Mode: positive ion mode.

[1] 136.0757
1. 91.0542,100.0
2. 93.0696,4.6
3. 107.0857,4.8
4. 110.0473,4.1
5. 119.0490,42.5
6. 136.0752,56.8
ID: Peaks explained: 119.0490 C8H7O+, 93.0696 C7H9+, 91.0542 C7H7+. The ion is C8H10NO+. tR 143 s.

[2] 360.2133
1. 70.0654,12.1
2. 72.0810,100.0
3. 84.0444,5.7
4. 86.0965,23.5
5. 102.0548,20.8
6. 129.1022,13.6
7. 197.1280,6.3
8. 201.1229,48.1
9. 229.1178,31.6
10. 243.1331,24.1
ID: Peaks explained: 243.1331 C11H19N2O4+, 229.1178 C10H17N2O4+, 201.1229 C9H17N2O3+, 102.0548 C4H8NO2+, 86.0965 C5H12N+, 72.0810 C4H10N+. C16H30N3O6+; most likely C16H29N3O6 as [M+H]+. No structure assigned. tR 144 s.

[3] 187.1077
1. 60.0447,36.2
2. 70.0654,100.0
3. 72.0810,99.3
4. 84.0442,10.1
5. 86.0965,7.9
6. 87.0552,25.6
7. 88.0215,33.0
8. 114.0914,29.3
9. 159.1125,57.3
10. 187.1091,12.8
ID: Fragment formulas: 72.0810 C4H10N+, 70.0654 C4H8N+. The ion is C8H15N2O3+. Likely class: Carboxylic acids and derivatives. tR 150 s.
Ranked candidates for C8H14N2O3 [M+H]+: 3-(hydroxymethyl)-6-propan-2-ylpiperazine-2,5-dione, CC(C)C1NC(=O)C(CO)NC1=O 38% | something else 62%

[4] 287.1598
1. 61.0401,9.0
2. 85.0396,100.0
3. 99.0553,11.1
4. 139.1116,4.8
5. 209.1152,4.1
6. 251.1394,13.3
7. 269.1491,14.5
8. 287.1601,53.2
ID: Assigned ions: 269.1491 C13H21N2O4+, 251.1394 C13H19N2O3+, 99.0553 C4H7N2O+, 85.0396 C3H5N2O+. C13H23N2O5+; most likely C13H22N2O5 as [M+H]+. No structure assigned. tR 154 s.
Ranked candidates for C13H22N2O5 [M+H]+: O=C(O)CCCCCCCC(C(=O)O)C1CNC(=O)N1 (in silico) 13% | something else 87%

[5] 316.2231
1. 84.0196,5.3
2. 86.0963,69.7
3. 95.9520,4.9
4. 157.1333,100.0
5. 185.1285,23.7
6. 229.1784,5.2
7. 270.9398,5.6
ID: Fragments: 185.1285 C9H17N2O2+, 157.1333 C8H17N2O+, 86.0963 C5H12N+. C15H30N3O4+; most likely C15H29N3O4 as [M+H]+. No structure assigned. tR 158 s.
Ranked candidates for C15H29N3O4 [M+H]+: Ala-Ile-Ile, CCC(C)C(NC(=O)C(NC(=O)C(C)N)C(C)CC)C(=O)O 8% | Ala-Ile-Leu, CCC(C)C(NC(=O)C(C)N)C(=O)NC(CC(C)C)C(=O)O 6% | Ala-Leu-Ile, CCC(C)C(NC(=O)C(CC(C)C)NC(=O)C(C)N)C(=O)O 5% | Ala-Leu-Leu, CC(C)CC(NC(=O)C(CC(C)C)NC(=O)C(C)N)C(=O)O 3% | something else 78%

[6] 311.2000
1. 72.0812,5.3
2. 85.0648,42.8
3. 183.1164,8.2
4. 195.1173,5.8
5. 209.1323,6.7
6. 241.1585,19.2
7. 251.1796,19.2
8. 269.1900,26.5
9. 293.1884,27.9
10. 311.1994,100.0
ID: Fragments: 269.1900 C19H25O+, 85.0648 C5H9O+. The ion is C21H27O2+. tR 159 s.
Ranked candidates: CC(=O)C1CC=C2C3=C(CCC21C)C1(C)CCC(=O)C=C1CC3 as [M+H]+ 26% | CC(=O)C1CCC2C3C=CC4=CC(=O)CCC4(C)C3C(O)CC12C as [M+H-H2O]+ 9% | 12ss-Hydroxy-pregna-4,6-dien-3,20-dion, CC(=O)C1CCC2C3C=CC4=CC(=O)CCC4(C)C3CC(O)C12C as [M+H-H2O]+ 8% | something else 57%

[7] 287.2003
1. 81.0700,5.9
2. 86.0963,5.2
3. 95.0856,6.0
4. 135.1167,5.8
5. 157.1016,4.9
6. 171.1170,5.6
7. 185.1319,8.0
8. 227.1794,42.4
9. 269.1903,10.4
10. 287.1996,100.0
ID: Main product ions: 269.1903 C19H25O+, 227.1794 C17H23+. Level 4: C19H27O2+. tR 160 s.

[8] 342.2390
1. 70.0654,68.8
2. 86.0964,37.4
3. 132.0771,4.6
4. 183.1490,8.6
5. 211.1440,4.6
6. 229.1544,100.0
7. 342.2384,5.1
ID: Characteristic ions: 86.0964 leucine/isoleucine immonium, 70.0654 pyrrolinium (proline/pyrrolidine immonium). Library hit: diprotin A; C17H31N3O4; [M+H]+; CCC(C)C(N)C(=O)N1CCCC1C(=O)NC(C(=O)O)C(C)CC. A positional isomer or stereoisomer could give the same spectrum. Compound class: Organic acids and derivatives > Carboxylic acids and derivatives. tR 164 s.

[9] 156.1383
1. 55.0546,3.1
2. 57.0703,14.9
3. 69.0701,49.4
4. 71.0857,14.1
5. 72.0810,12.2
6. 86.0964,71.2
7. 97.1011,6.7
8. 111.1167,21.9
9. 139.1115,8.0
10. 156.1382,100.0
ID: Assigned ions: 111.1167 C8H15+, 86.0964 C5H12N+, 69.0701 C5H9+. The ion is C9H18NO+. tR 166 s.

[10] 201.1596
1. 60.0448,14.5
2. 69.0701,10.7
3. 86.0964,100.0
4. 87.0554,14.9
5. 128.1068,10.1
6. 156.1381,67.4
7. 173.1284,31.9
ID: Assigned ions: 173.1284 C8H17N2O2+, 156.1381 C9H18NO+, 87.0554 C3H7N2O+, 86.0964 C5H12N+. The ion is C10H21N2O2+. tR 167 s.

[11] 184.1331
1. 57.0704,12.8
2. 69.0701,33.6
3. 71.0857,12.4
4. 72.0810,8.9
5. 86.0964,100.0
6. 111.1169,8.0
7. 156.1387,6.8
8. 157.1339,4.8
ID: Peaks explained: 86.0964 C5H12N+, 69.0701 C5H9+, 57.0704 C4H9+. The ion is C10H18NO2+. tR 167 s.

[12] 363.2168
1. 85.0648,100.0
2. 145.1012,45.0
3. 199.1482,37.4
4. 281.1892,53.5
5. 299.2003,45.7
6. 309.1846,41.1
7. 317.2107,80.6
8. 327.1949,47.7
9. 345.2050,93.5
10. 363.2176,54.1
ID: Fragments: 345.2050 C21H29O4+, 85.0648 C5H9O+. C21H31O5+; most likely C21H30O5 as [M+H]+. No structure assigned. Likely class: Steroids and steroid derivatives. tR 172 s.
Ranked candidates for C21H30O5 [M+H]+: 5beta-Dihydroaldosterone, CC12CCC(=O)CC1CCC1C2C(O)CC2(C=O)C(C(=O)CO)CCC12 10% | CC(=O)C1CCC2C3CCC4CC(=O)CCC4(C)C3C(O)CC12C(=O)O 5% | something else 85%

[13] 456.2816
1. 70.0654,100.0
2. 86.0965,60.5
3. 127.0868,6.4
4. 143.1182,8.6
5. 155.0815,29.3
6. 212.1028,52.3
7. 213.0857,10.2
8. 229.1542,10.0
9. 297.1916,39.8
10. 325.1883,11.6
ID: Main product ions: 297.1916 C14H25N4O3+, 212.1028 C9H14N3O3+, 86.0965 C5H12N+, 70.0654 C4H8N+. C21H38N5O6+; most likely C21H37N5O6 as [M+H]+. No structure assigned. Likely class: Polypeptides. tR 173 s.

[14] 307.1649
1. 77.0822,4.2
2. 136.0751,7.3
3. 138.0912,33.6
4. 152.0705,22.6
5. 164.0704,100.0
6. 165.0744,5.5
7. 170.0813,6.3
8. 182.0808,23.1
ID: Assigned ions: 182.0808 C9H12NO3+, 164.0704 C9H10NO2+, 152.0705 C8H10NO2+, 138.0912 C8H12NO+. The ion is C16H23N2O4+. tR 181 s.

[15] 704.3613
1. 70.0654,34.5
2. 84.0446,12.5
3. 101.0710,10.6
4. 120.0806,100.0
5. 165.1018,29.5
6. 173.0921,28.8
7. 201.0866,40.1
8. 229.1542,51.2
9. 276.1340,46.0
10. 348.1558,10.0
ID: Main product ions: 229.1542 C11H21N2O3+, 120.0806 C8H10N+. The ion is C33H50N7O10+. Likely class: Polypeptides. tR 186 s.

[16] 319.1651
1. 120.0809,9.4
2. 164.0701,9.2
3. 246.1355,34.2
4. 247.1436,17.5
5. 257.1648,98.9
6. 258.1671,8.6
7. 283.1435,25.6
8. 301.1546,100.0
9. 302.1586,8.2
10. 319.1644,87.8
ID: Peaks explained: 301.1546 C17H21N2O3+, 283.1435 C17H19N2O2+, 257.1648 C16H21N2O+, 247.1436 C14H19N2O2+, 164.0701 C9H10NO2+, 120.0809 C8H10N+. C17H23N2O4+; most likely C17H22N2O4 as [M+H]+. No structure assigned. tR 186 s.

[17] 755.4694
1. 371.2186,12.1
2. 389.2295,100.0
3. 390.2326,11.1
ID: Peaks explained: 389.2295 C21H34NaO5+, 371.2186 C21H32NaO4+. The ion is C42H68NaO10+. Likely class: Fatty Acyls. tR 199 s.

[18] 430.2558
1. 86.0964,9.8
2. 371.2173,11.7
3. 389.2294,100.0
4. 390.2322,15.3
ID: The ion is C23H37NNaO5+. Another ion of the same compound would help confirm this. tR 200 s.

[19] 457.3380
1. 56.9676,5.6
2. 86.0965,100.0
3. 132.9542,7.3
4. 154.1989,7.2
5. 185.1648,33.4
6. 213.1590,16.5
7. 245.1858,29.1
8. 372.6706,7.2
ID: Fragments: 245.1858 C12H25N2O3+, 213.1590 C11H21N2O2+, 185.1648 C10H21N2O+, 86.0965 C5H12N+. C23H45N4O5+; most likely C23H44N4O5 as [M+H]+. No structure assigned. tR 206 s.

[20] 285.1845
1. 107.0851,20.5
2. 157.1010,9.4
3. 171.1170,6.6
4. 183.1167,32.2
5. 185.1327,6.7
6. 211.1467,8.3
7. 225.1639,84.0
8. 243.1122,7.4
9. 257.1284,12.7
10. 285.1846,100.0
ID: The ion is C19H25O2+. tR 214 s.

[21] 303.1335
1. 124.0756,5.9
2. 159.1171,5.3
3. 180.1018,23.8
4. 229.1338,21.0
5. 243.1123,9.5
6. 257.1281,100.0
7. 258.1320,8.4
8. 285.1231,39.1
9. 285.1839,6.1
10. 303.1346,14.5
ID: Fragments: 285.1231 C16H17N2O3+, 257.1281 C15H17N2O2+, 180.1018 C10H14NO2+. C16H19N2O4+; most likely C16H18N2O4 as [M+H]+. No structure assigned. tR 215 s.
Ranked candidates for C16H18N2O4 [M+H]+: C=CC1=C(C)C(=CC2=C(C)C(CCC(=O)O)C(=O)N2)NC1=O 17% | something else 83%

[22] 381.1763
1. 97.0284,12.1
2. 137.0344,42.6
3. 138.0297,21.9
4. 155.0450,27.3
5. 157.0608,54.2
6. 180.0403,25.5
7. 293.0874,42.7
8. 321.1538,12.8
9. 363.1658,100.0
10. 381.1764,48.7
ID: Peaks explained: 363.1658 C17H23N4O5+, 157.0608 C6H9N2O3+. C17H25N4O6+; most likely C17H24N4O6 as [M+H]+. No structure assigned. tR 220 s.

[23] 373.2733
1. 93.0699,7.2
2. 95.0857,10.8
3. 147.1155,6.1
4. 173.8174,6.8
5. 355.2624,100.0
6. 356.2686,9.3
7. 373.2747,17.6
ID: Main product ions: 355.2624 C24H35O2+, 95.0857 C7H11+. The ion is C24H37O3+. Likely class: Steroids and steroid derivatives. tR 227 s.

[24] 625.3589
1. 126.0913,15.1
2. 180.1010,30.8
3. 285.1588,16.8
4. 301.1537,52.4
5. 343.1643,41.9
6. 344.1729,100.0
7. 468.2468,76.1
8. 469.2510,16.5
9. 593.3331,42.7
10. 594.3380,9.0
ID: Fragments: 593.3331 C33H45N4O6+, 343.1643 C19H23N2O4+, 301.1537 C17H21N2O3+, 180.1010 C10H14NO2+. C34H49N4O7+; most likely C34H48N4O7 as [M+H]+. No structure assigned. Likely class: Tetrapyrroles and derivatives. tR 231 s.

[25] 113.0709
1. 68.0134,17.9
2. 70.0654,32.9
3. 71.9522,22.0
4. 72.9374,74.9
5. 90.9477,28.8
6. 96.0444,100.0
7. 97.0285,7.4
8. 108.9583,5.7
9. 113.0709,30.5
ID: Main product ions: 96.0444 C5H6NO+, 70.0654 C4H8N+, 68.0134 C3H2NO+. C5H9N2O+; most likely C5H8N2O as [M+H]+. No structure assigned. tR 236 s.

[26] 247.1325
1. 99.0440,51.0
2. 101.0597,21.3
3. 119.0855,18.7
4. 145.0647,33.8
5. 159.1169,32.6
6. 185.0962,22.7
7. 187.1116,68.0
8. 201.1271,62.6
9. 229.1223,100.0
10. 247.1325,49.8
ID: Fragment formulas: 229.1223 C15H17O2+, 201.1271 C14H17O+, 187.1116 C13H15O+, 159.1169 C12H15+, 145.0647 C10H9O+, 99.0440 C5H7O2+. The ion is C15H19O3+. tR 239 s.

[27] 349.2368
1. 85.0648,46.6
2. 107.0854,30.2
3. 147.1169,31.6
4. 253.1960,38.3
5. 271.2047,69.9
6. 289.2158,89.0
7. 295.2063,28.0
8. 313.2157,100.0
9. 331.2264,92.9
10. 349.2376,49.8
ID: Assigned ions: 331.2264 C21H31O3+, 313.2157 C21H29O2+, 289.2158 C19H29O2+, 271.2047 C19H27O+, 147.1169 C11H15+, 85.0648 C5H9O+. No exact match. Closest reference: Alfaxalone, CC(=O)C1CCC2C3CCC4CC(O)CCC4(C)C3C(=O)CC12C ([M+H]+ 333.2424), shifted by +15.9949 (+O). Formula C21H32O4, [M+H]+. The formula is firmer than the structure. tR 243 s.

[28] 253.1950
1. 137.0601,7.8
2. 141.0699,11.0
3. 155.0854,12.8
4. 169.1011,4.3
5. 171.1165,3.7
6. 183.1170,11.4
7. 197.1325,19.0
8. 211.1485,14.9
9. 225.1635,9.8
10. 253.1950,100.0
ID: Assigned ions: 211.1485 C16H19+, 197.1325 C15H17+. The ion is C19H25+. tR 244 s.

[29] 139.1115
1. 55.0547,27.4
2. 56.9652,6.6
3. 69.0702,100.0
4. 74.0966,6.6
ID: Main product ions: 69.0702 C5H9+, 55.0547 C4H7+. The ion is C9H15O+. tR 251 s.

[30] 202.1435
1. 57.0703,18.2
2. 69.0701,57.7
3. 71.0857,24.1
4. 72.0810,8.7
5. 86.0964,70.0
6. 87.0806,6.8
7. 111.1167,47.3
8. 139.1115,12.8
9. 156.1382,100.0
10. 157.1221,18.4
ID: Peaks explained: 157.1221 C9H17O2+, 156.1382 C9H18NO+, 111.1167 C8H15+, 86.0964 C5H12N+, 71.0857 C5H11+, 69.0701 C5H9+. C10H20NO3+; most likely C10H19NO3 as [M+H]+. No structure assigned. tR 253 s.

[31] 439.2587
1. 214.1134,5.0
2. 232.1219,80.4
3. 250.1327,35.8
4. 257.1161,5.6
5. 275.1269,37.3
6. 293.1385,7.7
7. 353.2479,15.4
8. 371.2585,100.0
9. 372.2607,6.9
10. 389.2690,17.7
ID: No confident match or formula. tR 254 s.

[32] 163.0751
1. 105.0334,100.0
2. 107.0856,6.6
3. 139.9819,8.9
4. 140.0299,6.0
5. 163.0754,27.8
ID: Fragments: 107.0856 C8H11+, 105.0334 C7H5O+. The ion is C10H11O2+. tR 256 s.
Ranked candidates: 3-hydroxypropyl benzoate, O=C(OCCCO)c1ccccc1 as [M+H-H2O]+ 4% | Benzoylacetone, CC(=O)CC(=O)c1ccccc1 as [M+H]+ 4% | Allyl benzoate, C=CCOC(=O)c1ccccc1 as [M+H]+ 4% | something else 88%

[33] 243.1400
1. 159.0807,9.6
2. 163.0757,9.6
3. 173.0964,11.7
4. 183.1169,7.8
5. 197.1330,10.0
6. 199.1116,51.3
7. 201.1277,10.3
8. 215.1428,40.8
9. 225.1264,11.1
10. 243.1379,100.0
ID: The ion is C16H19O2+. tR 258 s.

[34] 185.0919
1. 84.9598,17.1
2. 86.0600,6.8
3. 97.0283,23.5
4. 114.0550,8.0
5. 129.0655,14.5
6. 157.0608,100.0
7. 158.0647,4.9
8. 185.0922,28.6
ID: C8H13N2O3+; most likely C8H12N2O3 as [M+H]+. No structure assigned. tR 264 s.
Ranked candidates for C8H12N2O3 [M+H]+: barbital, CCC1(CC)C(=O)NC(=O)NC1=O 39% | 1,5-diethyl-1,3-diazinane-2,4,6-trione, CCC1C(=O)NC(=O)N(CC)C1=O 4% | 6-ethoxy-5,5-dimethylpyrimidine-2,4-dione, CCOC1=NC(=O)NC(=O)C1(C)C 3% | something else 54%

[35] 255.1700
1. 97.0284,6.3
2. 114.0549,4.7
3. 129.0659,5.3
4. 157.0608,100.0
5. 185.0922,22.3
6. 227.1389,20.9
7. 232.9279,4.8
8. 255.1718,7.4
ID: Fragments: 227.1389 C11H19N2O3+, 185.0922 C8H13N2O3+, 157.0608 C6H9N2O3+, 129.0659 C5H9N2O2+, 114.0549 C5H8NO2+, 97.0284 C5H5O2+. C13H23N2O3+; most likely C13H22N2O3 as [M+H]+. No structure assigned. Likely class: Diazines. tR 265 s.
Ranked candidates for C13H22N2O3 [M+H]+: 1,5-diethyl-5-pentan-2-yl-1,3-diazinane-2,4,6-trione, CCCC(C)C1(CC)C(=O)NC(=O)N(CC)C1=O 13% | 5,5-diethyl-1-pentan-3-yl-1,3-diazinane-2,4,6-trione, CCC(CC)N1C(=O)NC(=O)C(CC)(CC)C1=O 4% | something else 83%

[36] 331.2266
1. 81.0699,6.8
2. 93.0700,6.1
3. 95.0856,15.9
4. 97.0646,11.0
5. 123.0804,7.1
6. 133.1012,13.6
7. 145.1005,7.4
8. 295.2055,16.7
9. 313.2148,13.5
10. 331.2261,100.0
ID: Assigned ions: 295.2055 C21H27O+, 133.1012 C10H13+, 95.0856 C7H11+. C21H31O3+; most likely C21H30O3 as [M+H]+. No structure assigned. Likely class: Steroids and steroid derivatives. tR 267 s.
Ranked candidates for C21H30O3 [M+H]+: Bezisterim, C#CC1(O)CCC2C3C(O)C=C4CC(O)CCC4(C)C3CCC21C 24% | CC12CCC3C(CCC4CC5C(CC43C)C5C(=O)O)C1CCC2=O 11% | CC(=O)C12OC1CC1C3CCC4CC(=O)CCC4(C)C3CCC12C 8% | CC12CCC3C(CCC4CC(=CC(=O)O)CCC43C)C1CCC2=O 8% | 4beta,5beta-Epoxypregnane-3,20-dione, CC(=O)C1CCC2C3CCC45OC4C(=O)CCC5(C)C3CCC12C 7% | something else 42%

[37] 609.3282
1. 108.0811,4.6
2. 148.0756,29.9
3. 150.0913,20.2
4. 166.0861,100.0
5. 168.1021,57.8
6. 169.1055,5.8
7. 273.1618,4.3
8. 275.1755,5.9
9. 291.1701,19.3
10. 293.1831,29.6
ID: Assigned ions: 168.1021 C9H14NO2+, 166.0861 C9H12NO2+, 150.0913 C9H12NO+, 148.0756 C9H10NO+. The ion is C33H45N4O7+. Likely class: Tetrapyrroles and derivatives. tR 268 s.

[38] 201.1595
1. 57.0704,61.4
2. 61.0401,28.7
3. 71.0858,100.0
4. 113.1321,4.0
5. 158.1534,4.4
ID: Fragments: 158.1534 C9H20NO+, 113.1321 C8H17+, 71.0858 C5H11+, 57.0704 C4H9+. C10H21N2O2+; most likely C10H20N2O2 as [M+H]+. No structure assigned. tR 273 s.

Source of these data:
Organism or sample type: Rattus norvegicus
MS platform: Q Exactive
Run details: extract: 50% MeOH; setting: site NY; method: C18 reverse phase, positive mode, Q Exactive; material: cecum
Project: CMI - SEED - Cecum Metabolomics
Tags: rat, cecum, SEED, CMI
